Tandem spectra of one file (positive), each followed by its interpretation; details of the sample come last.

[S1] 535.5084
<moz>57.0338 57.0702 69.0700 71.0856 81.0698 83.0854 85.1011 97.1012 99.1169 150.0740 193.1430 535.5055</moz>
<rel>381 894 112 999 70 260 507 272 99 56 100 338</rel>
<ann>"C3H5O+" "C4H9+" "C5H9+" "C5H11+" "C6H9+" "C6H11+" "C6H13+" "C7H13+" "C7H15+" "" "" "C35H67O3+ precursor"</ann>
-> The ion is best explained as C35H67O3+.

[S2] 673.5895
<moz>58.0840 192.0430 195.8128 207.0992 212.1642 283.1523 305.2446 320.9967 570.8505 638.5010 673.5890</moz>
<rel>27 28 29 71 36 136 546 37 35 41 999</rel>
<ann>"" "" "" "" "" "" "C18H34NaO2+" "" "" "" "C45H78NaO2+ precursor"</ann>
-> [M+Na]+ of CE 18:1, C45H78O2. Another ion of the same compound would help confirm this. Estimated probability 0.93.

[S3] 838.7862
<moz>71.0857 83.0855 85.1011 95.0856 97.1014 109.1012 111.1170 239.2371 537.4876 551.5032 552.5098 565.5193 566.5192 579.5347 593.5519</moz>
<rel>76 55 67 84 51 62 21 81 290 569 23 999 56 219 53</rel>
<ann>"C5H11+" "C6H11+" "C6H13+" "C7H11+" "C7H13+" "C8H13+" "" "C16H31O+" "C34H65O4+" "C35H67O4+" "" "C36H69O4+" "" "C37H71O4+" "C38H73O4+"</ann>
-> triacylglycerol; TG 49:0; C52H100O6; [M+NH4]+.

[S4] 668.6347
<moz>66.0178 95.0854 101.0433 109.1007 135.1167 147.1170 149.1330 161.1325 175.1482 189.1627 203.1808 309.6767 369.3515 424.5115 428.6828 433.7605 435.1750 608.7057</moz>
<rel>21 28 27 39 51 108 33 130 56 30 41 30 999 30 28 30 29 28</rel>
<ann>"" "" "" "" "C10H15+" "C11H15+" "" "C12H17+" "C13H19+" "" "" "" "C27H45+" "" "" "" "" ""</ann>
-> Level 3: CE 18:1 | C45H78O2 | [M+NH4]+. The chain is known only by its carbons and double bonds.

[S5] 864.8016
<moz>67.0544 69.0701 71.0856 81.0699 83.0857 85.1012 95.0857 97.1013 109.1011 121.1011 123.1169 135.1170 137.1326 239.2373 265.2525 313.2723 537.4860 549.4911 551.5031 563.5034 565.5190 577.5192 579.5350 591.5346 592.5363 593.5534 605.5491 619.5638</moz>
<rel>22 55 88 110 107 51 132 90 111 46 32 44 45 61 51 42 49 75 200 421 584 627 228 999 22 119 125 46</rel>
<ann>"" "C5H9+" "C5H11+" "C6H9+" "C6H11+" "C6H13+" "C7H11+" "C7H13+" "C8H13+" "C9H13+" "" "C10H15+" "C10H17+" "C16H31O+" "C18H33O+" "C19H37O3+" "C34H65O4+" "" "C35H67O4+" "C36H67O4+" "C36H69O4+" "C37H69O4+" "C37H71O4+" "C38H71O4+" "" "" "C39H73O4+" "C40H75O4+"</ann>
-> Level 3: TG 51:1 | C54H102O6 | [M+NH4]+.

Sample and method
Organism or sample type: Homo sapiens
Instrument: Thermo Q Exactive Orbitrap
Study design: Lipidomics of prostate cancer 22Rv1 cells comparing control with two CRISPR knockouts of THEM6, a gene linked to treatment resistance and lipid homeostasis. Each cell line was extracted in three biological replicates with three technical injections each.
Run details: genotype: THEM6 knockout 1 (CRISPR); extract: butanol-methanol 1:1; material: prostate cancer cells; strain: 22Rv1; condition: 22rv1_T6_KO1
Project: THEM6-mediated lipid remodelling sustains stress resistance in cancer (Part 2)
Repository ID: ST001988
